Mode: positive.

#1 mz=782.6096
very strong [50-100%]: 391.322 [C25H43O3+] | medium [5-20%]: 95.086 [C7H11+] 294.317 [C20H40N+] 363.291 [C23H39O3+] 392.294 [C20H43NO4P+] | weak [0-5%]: 93.070 107.086 109.101 [C8H13+] 121.102 [C9H13+] 123.117 135.118 312.327 420.323
Result: The ion is C45H85NO7P+. Class: Glycerophospholipids. RT 23.7 min.

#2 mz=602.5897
very strong [50-100%]: 264.270 [C18H34N+] | strong [20-50%]: 236.238 [C16H30N+] | medium [5-20%]: 252.270 [C17H34N+] 254.249 [C16H32NO+] 282.280 [C18H36NO+] | weak [0-5%]: 224.238 [C15H30N+] 250.254 584.580
Result: [M+H-H2O]+ of Cer 40:2;O2, C40H77NO3 (rule-based lipid annotation). Sum composition; the individual chains are not resolved. RT 23.7 min.

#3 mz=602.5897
very strong [50-100%]: 264.269 [C18H34N+] 584.565 | strong [20-50%]: 236.244 | medium [5-20%]: 282.275 572.586 | weak [0-5%]: 252.248 254.298 264.928 338.369 585.432
Result: Fragments are those of a ceramide. Mass fits Cer 18:1;O2/22:1, C40H77NO3, as [M+H-H2O]+. Double-bond positions are not determined. RT 23.7 min.

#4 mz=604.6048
very strong [50-100%]: 264.270 [C18H34N+] | strong [20-50%]: 282.281 [C18H36NO+] | medium [5-20%]: 252.270 [C17H34N+] | weak [0-5%]: 95.086 236.239 265.274 340.359
Result: Cer 18:1;O2/22:0, C40H79NO3, [M+H-H2O]+; ceramide by its class-specific fragments. RT 23.8 min.

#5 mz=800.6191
very strong [50-100%]: 184.074 [C5H15NO4P+] | strong [20-50%]: 659.601 [C43H79O4+] | weak [0-5%]: 95.086 97.102 109.102 111.117 121.102 123.117 135.117 782.760
Result: The ion is C45H87NO8P+. Class: Glycerophospholipids. RT 23.8 min.

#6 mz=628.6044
very strong [50-100%]: 262.254 [C18H32N+] | strong [20-50%]: 280.265 [C18H34NO+] | medium [5-20%]: 250.254 [C17H32N+] 264.270 [C18H34N+] | weak [0-5%]: 610.595 628.610 [precursor]
Result: The ion is C42H78NO2+. RT 23.8 min.

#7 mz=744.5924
very strong [50-100%]: 367.322 [C23H43O3+] 381.338 [C24H45O3+] | strong [20-50%]: 353.307 [C22H41O3+] | medium [5-20%]: 95.086 [C7H11+] 97.102 [C7H13+] 109.102 [C8H13+] 121.102 [C9H13+] 135.117 [C10H15+] 184.074 [C5H15NO4P+] 280.301 [C19H38N+] 325.275 [C20H37O3+] 339.291 [C21H39O3+] 364.263 [C18H39NO4P+] 378.279 [C19H41NO4P+] 430.337 | weak [0-5%]: 111.117 123.117 [C9H15+] 139.112 149.133 163.149 266.285 275.274 293.285 311.260 392.294 395.354 [C25H47O3+] 406.311
Result: Ion C42H83NO7P+, likely [M+H]+ of C42H82NO7P; structure open. Class: Glycerophospholipids. RT 23.8 min.

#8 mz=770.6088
very strong [50-100%]: 379.322 [C24H43O3+] 393.338 [C25H45O3+] | medium [5-20%]: 95.086 [C7H11+] 97.102 [C7H13+] 109.102 [C8H13+] 111.117 [C8H15+] 121.102 [C9H13+] 123.118 [C9H15+] 184.074 [C5H15NO4P+] 280.300 [C19H38N+] 294.317 [C20H40N+] 378.279 [C19H41NO4P+] 381.339 [C24H45O3+] 392.294 [C20H43NO4P+] 407.351 752.725 | weak [0-5%]: 97.065 107.086 [C8H11+] 123.081 135.117 [C10H15+] 137.133 [C10H17+] 147.117 149.133 [C11H17+] 151.149 161.133 163.149 173.133 [C13H17+] 365.306 [C23H41O3+]
Result: Ion C44H85NO7P+, likely [M+H]+ of C44H84NO7P; structure open. Class: Glycerophospholipids. RT 23.9 min.

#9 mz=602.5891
very strong [50-100%]: 262.254 [C18H32N+] | medium [5-20%]: 250.254 [C17H32N+] 280.265 [C18H34NO+] | weak [0-5%]: 264.270 [C18H34N+] 340.359
Result: The ion is C40H76NO2+. Class: Fatty Acyls. RT 23.9 min.

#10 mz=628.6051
very strong [50-100%]: 262.254 [C18H32N+] 264.270 [C18H34N+] | strong [20-50%]: 282.280 [C18H36NO+] | medium [5-20%]: 250.254 [C17H32N+] 252.270 [C17H34N+] 280.265 [C18H34NO+] 610.595 [C42H76NO+ (loss of H2O)] 628.613
Result: Lipid: Cer 42:3;O2 (C42H79NO3, [M+H-H2O]+). RT 24.0 min.

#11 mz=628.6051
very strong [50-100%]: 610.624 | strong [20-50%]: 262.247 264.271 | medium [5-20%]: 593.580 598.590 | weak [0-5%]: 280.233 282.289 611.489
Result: Cer 18:1;O2/24:2, C42H79NO3, [M+H-H2O]+; ceramide by its class-specific fragments. RT 24.0 min.

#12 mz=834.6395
very strong [50-100%]: 361.275 [C23H37O3+] | strong [20-50%]: 376.395 [C26H50N+] 474.373 [C26H53NO4P+] | medium [5-20%]: 91.055 [C7H7+] 93.070 [C7H9+] 95.086 [C7H11+] 105.070 [C8H9+] 107.086 [C8H11+] 109.102 [C8H13+] 117.070 [C9H9+] 119.086 [C9H11+] 121.102 [C9H13+] 129.055 [C6H9O3+] 131.086 [C10H11+] 133.102 [C10H13+] 145.102 [C11H13+] 147.118 [C11H15+] 157.102 [C12H13+] 171.117 [C13H15+] 184.074 [C5H15NO4P+] 203.180 [C15H23+] 269.227 [C20H29+] 394.408 | weak [0-5%]: 123.117 135.117 [C10H15+] 161.133 175.149 [C13H19+] 185.134 [C14H17+]
Result: The ion is C49H89NO7P+. Class: Glycerophospholipids. RT 24.2 min.

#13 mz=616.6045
very strong [50-100%]: 264.270 [C18H34N+] | strong [20-50%]: 250.254 [C17H32N+] 282.281 [C18H36NO+] | medium [5-20%]: 252.270 [C17H34N+] 268.265 [C17H34NO+] 616.608 [precursor] | weak [0-5%]: 238.254 [C16H32N+] 598.596
Result: Fragments are those of a ceramide. Mass fits Cer 41:2;O2, C41H79NO3, as [M+H-H2O]+. Sum composition; the individual chains are not resolved. RT 24.2 min.

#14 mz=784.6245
very strong [50-100%]: 393.338 [C25H45O3+] 395.354 [C25H47O3+] | strong [20-50%]: 339.290 [C21H39O3+] 421.369 [C27H49O3+] | medium [5-20%]: 95.086 [C7H11+] 184.074 [C5H15NO4P+] 292.302 311.260 [C19H35O3+] 367.321 [C23H43O3+] 390.278 [C20H41NO4P+] 392.294 [C20H43NO4P+] 766.750 | weak [0-5%]: 97.102 109.102 [C8H13+] 111.118 [C8H15+] 121.102 [C9H13+] 123.117 [C9H15+] 135.118 149.133 266.282 294.314 303.307 313.275 321.317 348.366 364.265 [C25H34NO+] 446.344
Result: The ion is C45H87NO7P+. Class: Glycerophospholipids. RT 24.2 min.

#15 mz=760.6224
very strong [50-100%]: 184.074 [C5H15NO4P+] 619.605 [C41H79O3+] | strong [20-50%]: 368.326 396.357 397.360 | medium [5-20%]: 95.086 [C7H11+] 97.102 [C7H13+] 109.102 [C8H13+] 111.117 [C8H15+] 123.117 [C9H15+] 293.285 [C20H37O+] 336.328 [C22H42NO+] 339.291 [C21H39O3+] 340.294 341.297 365.267 367.323 [C23H43O3+] 369.329 393.299 395.354 [C25H47O3+] 742.762 | weak [0-5%]: 99.117 [C7H15+] 121.102 125.133 135.118 295.320 321.317 364.263 [C18H39NO4P+]
Result: The ion is C43H87NO7P+. Class: Glycerophospholipids. RT 24.3 min.

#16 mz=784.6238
very strong [50-100%]: 393.338 [C25H45O3+] | medium [5-20%]: 95.086 [C7H11+] 294.317 [C20H40N+] 337.276 [C21H37O3+] 392.294 [C20H43NO4P+] 395.354 [C25H47O3+] | weak [0-5%]: 97.102 109.102 111.117 121.102 123.117 135.117 184.074 365.307 766.743
Result: The ion is C45H87NO7P+. Class: Glycerophospholipids. RT 24.4 min.

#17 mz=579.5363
very strong [50-100%]: 579.538 [precursor] | strong [20-50%]: 95.086 [C7H11+] 109.102 [C8H13+] | medium [5-20%]: 97.102 [C7H13+] 111.117 [C8H15+] 123.117 [C9H15+] 137.133 [C10H17+] 239.238 [C16H31O+] 267.269 [C18H35O+] | weak [0-5%]: 99.081 99.117 [C7H15+] 113.133 125.133 [C9H17+] 139.149 151.149 [C11H19+] 165.164 [C12H21+] 179.180 221.227 [C16H29+] 249.259 [C18H33+]
Result: The ion is C37H71O4+. Class: Glycerolipids. RT 24.4 min.

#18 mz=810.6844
very strong [50-100%]: 264.270 [C18H34N+] | medium [5-20%]: 252.270 [C17H34N+] 282.280 [C18H36NO+] 630.620 [C42H80NO2+] 632.636 [C42H82NO2+] | weak [0-5%]: 384.385 618.621 648.630
Result: Head-group and chain ions give hexosylceramide: HexCer 18:1;O2/24:1, C48H91NO8, [M+H]+. RT 24.4 min.

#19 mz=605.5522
very strong [50-100%]: 605.553 [precursor] | strong [20-50%]: 95.086 [C7H11+] 97.101 [C7H13+] 109.102 [C8H13+] | medium [5-20%]: 111.117 [C8H15+] 121.102 [C9H13+] 123.117 [C9H15+] 135.117 [C10H15+] 137.133 [C10H17+] 149.133 [C11H17+] 247.243 [C18H31+] 265.254 [C18H33O+] 267.269 [C18H35O+] | weak [0-5%]: 93.070 [C7H9+] 99.081 [C6H11O+] 107.086 [C8H11+] 125.133 [C9H17+] 139.112 151.149 [C11H19+] 163.149 [C12H19+] 165.164 [C12H21+] 177.164 179.180 [C13H23+] 191.180 239.238 [C16H31O+] 249.259 [C18H33+] 275.274 [C20H35+] 293.285 [C20H37O+]
Result: Ion C39H73O4+, likely [M+H-H2O]+ of C39H74O5; structure open. Class: Glycerolipids. RT 24.4 min.

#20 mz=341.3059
very strong [50-100%]: 341.306 [precursor] | medium [5-20%]: 95.086 [C7H11+] 97.102 [C7H13+] 109.102 [C8H13+] 123.117 [C9H15+] 285.280 [C18H37O2+ (loss of C3H4O)] | weak [0-5%]: 97.065 [C6H9O+] 99.117 [C7H15+] 103.076 [C5H11O2+] 107.086 111.081 [C7H11O+] 111.117 [C8H15+] 117.091 [C6H13O2+] 121.102 [C9H13+] 125.097 [C8H13O+] 125.133 [C9H17+] 131.107 [C7H15O2+] 135.117 [C10H15+] 137.133 [C10H17+] 145.123 [C8H17O2+] 151.149 [C11H19+] 165.165 [C12H21+] 173.154 [C10H21O2+] 201.186 [C12H25O2+] 209.080 215.202 [C13H27O2+] 249.258 [C18H33+ (loss of C3H8O3)] 267.269 [C18H35O+ (loss of C3H6O2)]
Result: The ion is C21H41O3+. Class: Glycerolipids. RT 24.5 min.

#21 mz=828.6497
very strong [50-100%]: 184.074 [C5H15NO4P+] | medium [5-20%]: 687.631 [C45H83O4+] 810.797 | weak [0-5%]: 95.086 97.101 109.102 123.117
Result: The ion is C47H91NO8P+. Class: Glycerophospholipids. RT 24.6 min.

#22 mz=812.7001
very strong [50-100%]: 184.074 264.269 [C18H34N+] 794.770 | strong [20-50%]: 671.643 753.580 | medium [5-20%]: 95.086 [C7H11+] 97.102 [C7H13+] 108.096 109.102 [C8H13+] 111.118 [C8H15+] 121.103 123.082 [C8H11O+] 123.118 [C9H15+] 137.134 [C10H17+] 224.781 252.270 [C17H34N+] 282.282 326.927 363.294 [C26H37N+•] 467.899 514.161 555.686 569.356 607.738 617.687
Result: hexosylceramide; HexCer 18:1;O2/24:0; C48H93NO8; [M+H]+. RT 24.6 min.

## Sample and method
Organism or sample type: Homo sapiens
Instrument: LTQ Orbitrap Velos
Preparation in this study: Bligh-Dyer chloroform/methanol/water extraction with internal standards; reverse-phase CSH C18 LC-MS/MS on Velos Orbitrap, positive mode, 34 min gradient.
Strain: HEK293T-ACE2
Material: cells
Time: 24 h
Treatment: SARS-CoV-2 infection (USA-WA1/2020)
Study: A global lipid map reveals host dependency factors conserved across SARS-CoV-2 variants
